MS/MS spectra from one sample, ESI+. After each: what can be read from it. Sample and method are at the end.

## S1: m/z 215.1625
strong (>30%): 121.100 [C9H13+ (loss of C3H10O3)] 151.147 [C11H19+ (loss of CH2O2 + H2O)] 161.131 [C12H17+ (loss of 3 H2O)] 215.162 [precursor]
medium (5-30%): 133.100 [C10H13+ (loss of C2H10O3)] 135.116 [C10H15+ (loss of C2H8O3)] 169.157 [C11H21O+ (loss of CH2O2)] 179.141 [C12H19O+ (loss of 2 H2O)] 197.152 [C12H21O2+ (loss of H2O)]
weak (<5%): 137.095 137.131 [C10H17+ (loss of C2H6O3)] 145.100 173.094 187.110 197.131
ID: The ion is C12H23O3+. RT = 533 s

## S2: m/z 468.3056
strong (>30%): 184.071 [C5H15NO4P+] 468.304 [precursor]
medium (5-30%): 285.240 [C17H33O3+] 450.294 [C22H45NO6P+ (loss of H2O)]
ID: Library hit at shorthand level: LPC 14:0 | C22H46NO7P | [M+H]+. The spectrum gives chain length, not branching or attachment site. RT = 533 s

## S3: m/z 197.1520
strong (>30%): 121.100 [C9H13+ (loss of C3H8O2)] 123.079 [C8H11O+ (loss of C4H10O)] 133.100 [C10H13+ (loss of C2H8O2)] 135.115 [C10H15+ (loss of C2H6O2)] 137.095 [C9H13O+ (loss of C3H8O)] 151.147 [C11H19+ (loss of CH2O2)] 161.131 [C12H17+ (loss of 2 H2O)] 179.105 179.141 [C12H19O+ (loss of H2O)] 197.152 [precursor]
medium (5-30%): 123.116 [C9H15+ (loss of C3H6O2)] 137.058 148.035 155.084 165.090 167.084 169.100 182.108
ID: The ion is C12H21O2+. RT = 533 s

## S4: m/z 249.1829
strong (>30%): 213.162 [C16H21+ (loss of 2 H2O)] 249.182 [precursor]
medium (5-30%): 133.100 [C10H13+] 147.115 [C11H15+] 161.131 [C12H17+ (loss of C4H8O2)] 163.147 [C12H19+ (loss of C4H6O2)] 165.126 [C11H17O+ (loss of C5H8O)] 171.115 [C13H15+ (loss of C3H10O2)] 173.131 [C13H17+ (loss of C3H8O2)] 177.162 [C13H21+ (loss of C3H4O2)] 189.162 [C14H21+ (loss of C2H4O2)] 203.177 [C15H23+ (loss of CH2O2)] 207.172 [C14H23O+ (loss of C2H2O)] 221.188 [C15H25O+ (loss of CO)] 231.172 [C16H23O+ (loss of H2O)]
weak (<5%): 121.100 [C9H13+] 145.100 [C11H13+] 157.100
ID: The ion is C16H25O2+. RT = 534 s

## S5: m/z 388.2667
strong (>30%): 243.172 [C17H23O+] 261.182 [C17H25O2+] 289.177 [C18H25O3+ (loss of C2H13NO3)] 307.187 [C18H27O4+ (loss of C2H11NO2)] 321.203 [C19H29O4+ (loss of CH9NO2)] 339.213 [C19H31O5+ (loss of CH7NO)]
medium (5-30%): 121.100 [C9H13+] 133.100 [C10H13+] 191.105 [C12H15O2+] 201.162 [C15H21+] 215.177 225.162 [C17H21+] 271.167 [C18H23O2+] 275.198 [C18H27O2+] 279.193 [C17H27O3+] 293.208 [C18H29O3+ (loss of C2H9NO3)] 303.193 [C19H27O3+ (loss of CH11NO3)] 347.180
ID: C20H38NO6+; most likely C20H34O6 as [M+NH4]+. No structure assigned. RT = 535 s

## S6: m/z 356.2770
strong (>30%): 158.116 [C8H16NO2+] 176.126 [C8H18NO3+] 356.276 [precursor]
medium (5-30%): 121.100 [C9H13+] 123.043 [C7H7O2+] 123.079 [C8H11O+] 133.100 [C10H13+] 140.106 [C8H14NO+] 141.090 [C8H13O2+] 245.066 289.178 307.188 315.110 315.155 315.191 321.204 328.225 338.266 [C20H36NO3+ (loss of H2O)]
ID: The ion is C20H38NO4+. RT = 535 s

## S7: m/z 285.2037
strong (>30%): 123.079 [C8H11O+] 133.100 [C10H13+] 137.095 [C9H13O+] 147.115 [C11H15+] 175.146 [C13H19+] 185.131 [C14H17+] 189.162 [C14H21+ (loss of C2H8O4)] 193.157 [C13H21O+ (loss of C3H8O3)] 203.141 [C14H19O+ (loss of C2H10O3)] 207.172 [C14H23O+ (loss of C2H6O3)] 221.151 [C14H21O2+ (loss of C2H8O2)] 225.125 235.167 [C15H23O2+ (loss of CH6O2)] 253.177 [C15H25O3+ (loss of CH4O)] 285.202 [precursor]
medium (5-30%): 121.100 [C9H13+] 161.131 183.115 [C14H15+]
ID: C16H29O4+; most likely C16H28O4 as [M+H]+. No structure assigned. RT = 537 s

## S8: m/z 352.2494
strong (>30%): 124.005 [C2H6NO3S+] 334.238 [C17H36NO3S+ (loss of H2O)] 352.248 [precursor]
medium (5-30%): 252.266 [C17H34N+ (loss of H4O4S)]
weak (<5%): 123.116 320.219
ID: C17H38NO4S+; most likely C17H37NO4S as [M+H]+. No structure assigned. RT = 537 s.
Candidates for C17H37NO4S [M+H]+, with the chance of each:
- Capnine, CC(C)CCCCCCCCCCCC(O)C(N)CS(=O)(=O)O (22%)
- CCCCCCCCCCCCCCC(O)C(N)CS(=O)(=O)O (in silico) (7%)
- something else (71%)

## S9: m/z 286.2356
strong (>30%): 254.209 [C15H28NO2+ (loss of CH4O)]
medium (5-30%): 121.100 [C9H13+] 135.116 [C10H15+] 152.142 [C10H18N+] 191.178 [C14H23+ (loss of C2H9NO3)] 208.204 [C14H26N+ (loss of C2H6O3)] 209.188 [C14H25O+ (loss of C2H7NO2)] 226.214 [C14H28NO+ (loss of C2H4O2)] 236.199 [C15H26NO+ (loss of CH6O2)]
weak (<5%): 138.126 149.131 166.157 201.162
ID: C16H32NO3+; most likely C16H31NO3 as [M+H]+. No structure assigned. RT = 537 s

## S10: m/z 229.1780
strong (>30%): 151.038 151.147 [C11H19+ (loss of C2H6O3)] 161.131 [C12H17+ (loss of CH8O3)] 215.162 [C12H23O3+ (loss of CH2)]
medium (5-30%): 121.100 [C9H13+] 130.158 133.100 [C10H13+ (loss of C3H12O3)] 135.116 [C10H15+ (loss of C3H10O3)] 137.131 [C10H17+ (loss of C3H8O3)] 169.157 [C11H21O+ (loss of C2H4O2)] 179.141 [C12H19O+ (loss of CH6O2)] 183.115 197.152 [C12H21O2+ (loss of CH4O)] 201.126 211.110
weak (<5%): 123.079 147.115 [C11H15+ (loss of C2H10O3)] 169.100
ID: C13H25O3+; most likely C13H24O3 as [M+H]+. No structure assigned. RT = 538 s

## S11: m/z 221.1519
strong (>30%): 133.100 [C10H13+ (loss of C4H8O2)] 147.115 [C11H15+ (loss of C3H6O2)] 161.095 [C11H13O+ (loss of C3H8O)] 161.131 [C12H17+ (loss of C2H4O2)] 175.147 [C13H19+ (loss of CH2O2)] 193.157 [C13H21O+ (loss of CO)] 221.152 [precursor]
medium (5-30%): 121.100 [C9H13+] 123.079 [C8H11O+ (loss of C6H10O)] 137.095 [C9H13O+ (loss of C5H8O)] 147.079 [C10H11O+ (loss of C4H10O)] 148.033 165.089 [C10H13O2+ (loss of C4H8)] 175.110 [C12H15O+ (loss of C2H6O)] 178.076 179.084 185.131 [C14H17+ (loss of 2 H2O)] 203.141 [C14H19O+ (loss of H2O)]
ID: The ion is C14H21O2+. May be an in-source fragment of S7. RT = 540 s

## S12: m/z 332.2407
strong (>30%): 187.146 [C14H19+] 205.157 [C14H21O+] 237.183 [C15H25O2+ (loss of C2H9NO3)]
medium (5-30%): 121.100 [C9H13+] 131.084 [C10H11+] 139.074 [C8H11O2+] 145.100 [C11H13+] 163.147 [C12H19+] 189.162 [C14H21+] 207.172 [C14H23O+] 223.167 [C14H23O2+] 233.152 [C15H21O2+ (loss of C2H13NO3)] 239.198 [C15H27O2+ (loss of C2H7NO3)] 251.162 [C15H23O3+ (loss of C2H11NO2)] 265.177 [C16H25O3+ (loss of CH9NO2)] 269.172 [C15H25O4+ (loss of C2H9NO)] 283.188 [C16H27O4+ (loss of CH7NO)] 315.214 [C17H31O5+ (loss of NH3)]
ID: The ion is C17H34NO5+. RT = 541 s

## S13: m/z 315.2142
strong (>30%): 187.146 [C14H19+] 205.157 [C14H21O+] 237.183 [C15H25O2+ (loss of C2H6O3)]
medium (5-30%): 121.100 [C9H13+] 125.059 [C7H9O2+] 131.084 [C10H11+] 133.100 [C10H13+] 139.074 [C8H11O2+] 145.100 [C11H13+] 159.115 [C12H15+] 161.131 [C12H17+] 163.147 [C12H19+] 189.162 [C14H21+] 207.172 [C14H23O+] 215.141 [C15H19O+] 233.151 [C15H21O2+ (loss of C2H10O3)] 251.162 [C15H23O3+ (loss of C2H8O2)] 283.188 [C16H27O4+ (loss of CH4O)]
ID: C17H31O5+; most likely C17H30O5 as [M+H]+. No structure assigned. RT = 542 s

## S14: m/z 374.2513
strong (>30%): 265.177 [C16H25O3+] 275.162 [C17H23O3+ (loss of C2H13NO3)] 307.188 [C18H27O4+ (loss of CH9NO2)] 312.323
medium (5-30%): 123.079 [C8H11O+] 140.036 151.074 [C9H11O2+] 195.100 [C11H15O3+] 233.151 247.167 [C16H23O2+] 251.162 293.172 [C17H25O4+ (loss of C2H11NO2)] 325.198 [C18H29O5+ (loss of CH7NO)] 333.163 333.201 339.213 [C19H31O5+ (loss of H2O + NH3)] 343.209 [C18H31O6+ (loss of CH5N)]
weak (<5%): 255.120
ID: C19H36NO6+; most likely C19H32O6 as [M+NH4]+. No structure assigned. RT = 542 s

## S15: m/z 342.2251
strong (>30%): 229.156 [C16H21O+] 247.167 [C16H23O2+ (loss of C2H9NO3)] 275.162 [C17H23O3+ (loss of CH9NO2)] 279.193 [C17H27O3+ (loss of CH5NO2)] 293.172 [C17H25O4+ (loss of CH7NO)] 325.198 [C18H29O5+ (loss of NH3)]
medium (5-30%): 149.095 [C10H13O+] 165.090 [C10H13O2+] 191.105 201.162 [C15H21+] 215.141 [C15H19O+] 219.099 223.131 [C13H19O3+] 231.172 [C16H23O+] 233.116 249.183 [C16H25O2+ (loss of C2H7NO3)] 257.151 [C17H21O2+ (loss of CH11NO3)] 311.182 [C17H27O5+ (loss of CH5N)]
ID: C18H32NO5+; most likely C18H28O5 as [M+NH4]+. No structure assigned. RT = 544 s

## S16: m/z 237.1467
strong (>30%): 121.100 [C9H13+] 125.059 [C7H9O2+] 131.084 [C10H11+] 145.100 [C11H13+ (loss of C3H8O3)] 159.115 [C12H15+ (loss of C2H6O3)] 163.147 [C12H19+ (loss of C2H2O3)] 181.157 [C12H21O+ (loss of C2O2)] 187.146 209.152 [C13H21O2+ (loss of CO)] 237.146 [precursor]
medium (5-30%): 135.079 [C9H11O+] 135.115 [C10H15+] 139.074 [C8H11O2+ (loss of C6H10O)] 149.095 [C10H13O+ (loss of C4H8O2)] 173.131 [C13H17+ (loss of CH2O2 + H2O)] 191.141 [C13H19O+ (loss of CH2O2)] 205.157 219.136 [C14H19O2+ (loss of H2O)]
ID: The ion is C14H21O3+. May be an in-source fragment. RT = 544 s

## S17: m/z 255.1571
strong (>30%): 163.147 [C12H19+ (loss of C2H4O4)] 181.157 [C12H21O+ (loss of C2H2O3)] 209.152 [C13H21O2+ (loss of CH2O2)] 237.146 [C14H21O3+ (loss of H2O)] 255.157 [precursor]
medium (5-30%): 121.100 [C9H13+] 131.084 [C10H11+] 135.079 [C9H11O+] 135.116 [C10H15+] 149.131 [C11H17+] 167.142 [C11H19O+ (loss of C3H4O3)] 173.131 [C13H17+ (loss of CH6O4)] 177.162 [C13H21+ (loss of CH2O4)] 191.141 [C13H19O+ (loss of CH2O2 + H2O)] 195.115 195.136 [C12H19O2+ (loss of C2H4O2)] 209.130 214.215
ID: The ion is C14H23O4+. RT = 546 s

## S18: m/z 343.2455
strong (>30%): 275.198 [C18H27O2+ (loss of CH8O3)] 293.208 [C18H29O3+ (loss of CH6O2)] 343.243 [precursor]
medium (5-30%): 121.100 [C9H13+] 123.116 [C9H15+] 131.084 [C10H11+] 133.100 [C10H13+] 135.116 [C10H15+] 147.116 [C11H15+] 159.115 [C12H15+] 229.193 [C17H25+] 247.203 [C17H27O+ (loss of C2H8O4)] 265.214 [C17H29O2+ (loss of C2H6O3)] 279.229 [C18H31O2+ (loss of CH2O2 + H2O)] 283.167 311.162 325.177 325.235 [C19H33O4+ (loss of H2O)]
ID: C19H35O5+; most likely C19H34O5 as [M+H]+. No structure assigned. RT = 546 s

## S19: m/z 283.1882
strong (>30%): 121.100 [C9H13+] 123.116 [C9H15+] 131.084 [C10H11+] 133.100 [C10H13+] 135.079 [C9H11O+] 135.116 [C10H15+] 145.100 [C11H13+] 149.095 [C10H13O+] 163.147 [C12H19+] 167.105 [C10H15O2+] 181.084 [C10H13O3+] 187.146 [C14H19+ (loss of C2H8O4)] 205.157 [C14H21O+ (loss of C2H6O3)] 223.110 223.167 [C14H23O2+ (loss of C2H4O2)] 233.151 [C15H21O2+ (loss of CH6O2)] 251.162 [C15H23O3+ (loss of CH4O)] 283.188 [precursor]
ID: The ion is C16H27O4+. RT = 546 s

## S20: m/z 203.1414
strong (>30%): 170.107 [C13H14+•] 185.131 [C14H17+ (loss of H2O)] 203.141 [precursor]
medium (5-30%): 133.064 [C9H9O+ (loss of C5H10)] 133.100 [C10H13+ (loss of C4H6O)] 142.076 155.084 [C12H11+ (loss of C2H8O)] 157.100 [C12H13+ (loss of C2H6O)] 159.115 [C12H15+ (loss of C2H4O)] 161.131 [C12H17+ (loss of C2H2O)]
weak (<5%): 143.084 [C11H11+ (loss of C3H8O)] 144.092 147.079 156.092 161.095 [C11H13O+ (loss of C3H6)] 173.131 [C13H17+ (loss of CH2O)] 185.094 188.118
ID: The ion is C14H19O+. RT = 548 s

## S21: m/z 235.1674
strong (>30%): 133.100 [C10H13+] 189.162 [C14H21+ (loss of CH2O2)] 235.167 [precursor]
medium (5-30%): 121.100 [C9H13+] 123.079 [C8H11O+] 137.095 [C9H13O+ (loss of C6H10O)] 143.084 147.115 [C11H15+ (loss of C4H8O2)] 151.110 [C10H15O+ (loss of C5H8O)] 157.100 [C12H13+ (loss of C3H10O2)] 161.131 [C12H17+ (loss of C3H6O2)] 175.110 [C12H15O+ (loss of C3H8O)] 175.146 [C13H19+ (loss of C2H4O2)] 179.105 [C11H15O2+ (loss of C4H8)] 199.146 [C15H19+ (loss of 2 H2O)] 203.105 207.172 [C14H23O+ (loss of CO)] 217.157 [C15H21O+ (loss of H2O)]
ID: The ion is C15H23O2+. RT = 550 s

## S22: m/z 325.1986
strong (>30%): 209.115 [C12H17O3+] 237.110 [C13H17O4+ (loss of C5H12O)]
medium (5-30%): 153.053 [C8H9O3+] 191.105 [C12H15O2+] 269.136 [C14H21O5+ (loss of C4H8)] 293.172 [C17H25O4+ (loss of CH4O)] 325.198 [precursor]
weak (<5%): 181.048 [C9H9O4+] 219.100 251.126
ID: Tentative composition C18H29O5+. RT = 550 s

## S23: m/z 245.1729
strong (>30%): 135.116 [C10H15+] 153.126 [C10H17O+ (loss of C3H8O3)] 231.157 [C12H23O4+ (loss of CH2)]
medium (5-30%): 121.100 [C9H13+] 145.100 [C11H13+] 163.110 [C11H15O+ (loss of C2H10O3)] 181.121 [C11H17O2+ (loss of C2H8O2)] 185.152 [C11H21O2+ (loss of C2H4O2)]
weak (<5%): 157.100 185.131 199.131
ID: C13H25O4+; most likely C13H24O4 as [M+H]+. No structure assigned. RT = 555 s.
Candidates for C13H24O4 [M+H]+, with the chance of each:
- Dimethyl undecanedioate, COC(=O)CCCCCCCCCC(=O)OC (14%)
- 12-methoxy-12-oxododecanoic acid, COC(=O)CCCCCCCCCCC(=O)O (4%)
- something else (82%)

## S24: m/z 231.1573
strong (>30%): 135.116 [C10H15+ (loss of C2H8O4)] 153.126 [C10H17O+ (loss of C2H6O3)] 231.157 [precursor]
medium (5-30%): 121.100 [C9H13+] 145.100 [C11H13+ (loss of CH10O4)] 163.110 [C11H15O+ (loss of CH8O3)] 181.121 [C11H17O2+ (loss of CH6O2)] 185.152 [C11H21O2+ (loss of CH2O2)]
weak (<5%): 199.131 217.141 [C11H21O4+ (loss of CH2)]
ID: The ion is C12H23O4+. RT = 555 s

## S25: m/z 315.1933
strong (>30%): 187.110 [C13H15O+] 269.172 315.192 [precursor]
medium (5-30%): 121.100 [C9H13+] 173.131 [C13H17+] 181.157 [C12H21O+] 187.146 [C14H19+] 199.110 [C14H15O+] 205.157 [C14H21O+] 213.125 [C15H17O+] 223.167 [C14H23O2+ (loss of C6H4O)] 227.141 [C16H19O+ (loss of C4H8O2)] 229.193 [C17H25+ (loss of C3H2O3)] 233.152 [C15H21O2+ (loss of C5H6O)] 251.162 [C15H23O3+ (loss of C5H4)] 255.136 [C17H19O2+ (loss of C3H8O)] 269.188 [C19H25O+ (loss of CH2O2)] 297.183 [C20H25O2+ (loss of H2O)]
ID: The ion is C20H27O3+. RT = 557 s

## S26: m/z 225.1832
strong (>30%): 127.111 [C8H15O+ (loss of C6H10O)] 197.188 [C13H25O+ (loss of CO)]
medium (5-30%): 123.079 [C8H11O+] 123.116 [C9H15+] 133.100 147.115 [C11H15+ (loss of C3H10O2)] 151.110 [C10H15O+ (loss of C4H10O)] 165.090 165.126 [C11H17O+ (loss of C3H8O)] 175.110 179.105 183.115 184.111 189.162 [C14H21+ (loss of 2 H2O)] 193.121 207.115 207.136 225.183 [precursor]
ID: The ion is C14H25O2+. RT = 557 s

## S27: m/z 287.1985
strong (>30%): 227.141 [C16H19O+ (loss of C3H8O)] 259.167 [C17H23O2+ (loss of C2H4)] 287.198 [precursor]
medium (5-30%): 145.100 [C11H13+] 157.100 [C12H13+] 159.115 [C12H15+] 171.115 [C13H15+] 173.131 [C13H17+] 185.131 [C14H17+] 199.146 [C15H19+ (loss of C4H8O2)] 213.125 [C15H17O+ (loss of C4H10O)] 213.162 [C16H21+ (loss of C3H6O2)] 217.157 [C15H21O+ (loss of C4H6O)] 227.177 [C17H23+ (loss of C2H4O2)] 241.156 [C17H21O+ (loss of C2H6O)] 255.136 269.151 269.187 [C19H25O+ (loss of H2O)]
ID: The ion is C19H27O2+. RT = 558 s

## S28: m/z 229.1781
strong (>30%): 165.162 [C12H21+ (loss of CH2O2 + H2O)] 175.146 [C13H19+ (loss of 3 H2O)] 229.178 [precursor]
medium (5-30%): 123.116 [C9H15+] 133.100 [C10H13+ (loss of C3H12O3)] 135.116 [C10H15+ (loss of C3H10O3)] 147.115 [C11H15+ (loss of C2H10O3)] 161.095 183.173 [C12H23O+ (loss of CH2O2)] 211.167 [C13H23O2+ (loss of H2O)]
weak (<5%): 121.100 [C9H13+] 143.084 145.100 [C11H13+ (loss of C2H12O3)] 149.131 [C11H17+ (loss of C2H8O3)] 151.147 [C11H19+ (loss of C2H6O3)] 161.131 [C12H17+ (loss of CH8O3)] 183.115 193.157 [C13H21O+ (loss of 2 H2O)]
ID: The ion is C13H25O3+. RT = 559 s

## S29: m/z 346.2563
strong (>30%): 201.162 [C15H21+] 219.172 [C15H23O+] 251.198 [C16H27O2+ (loss of C2H9NO3)]
medium (5-30%): 121.100 [C9H13+] 135.116 [C10H15+] 139.074 [C8H11O2+] 145.100 [C11H13+] 153.090 [C9H13O2+] 203.178 [C15H23+] 221.188 [C15H25O+] 237.183 [C15H25O2+] 247.167 [C16H23O2+ (loss of C2H13NO3)] 253.214 [C16H29O2+ (loss of C2H7NO3)] 265.177 [C16H25O3+ (loss of C2H11NO2)] 279.193 [C17H27O3+ (loss of CH9NO2)] 283.188 [C16H27O4+ (loss of C2H9NO)] 297.203 [C17H29O4+ (loss of CH7NO)] 329.229 [C18H33O5+ (loss of NH3)]
ID: The ion is C18H36NO5+. RT = 562 s

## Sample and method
Listed for the study as a whole: Synechococcus, environmental samples
MS platform: Orbitrap Fusion
Preparation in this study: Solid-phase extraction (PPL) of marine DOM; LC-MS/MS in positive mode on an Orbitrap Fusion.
Method: positive mode MS2, Orbitrap Fusion
Material: algal extract diluted in marine DOM
Data set: DOM Interlab-LCMS 2021 - lab20
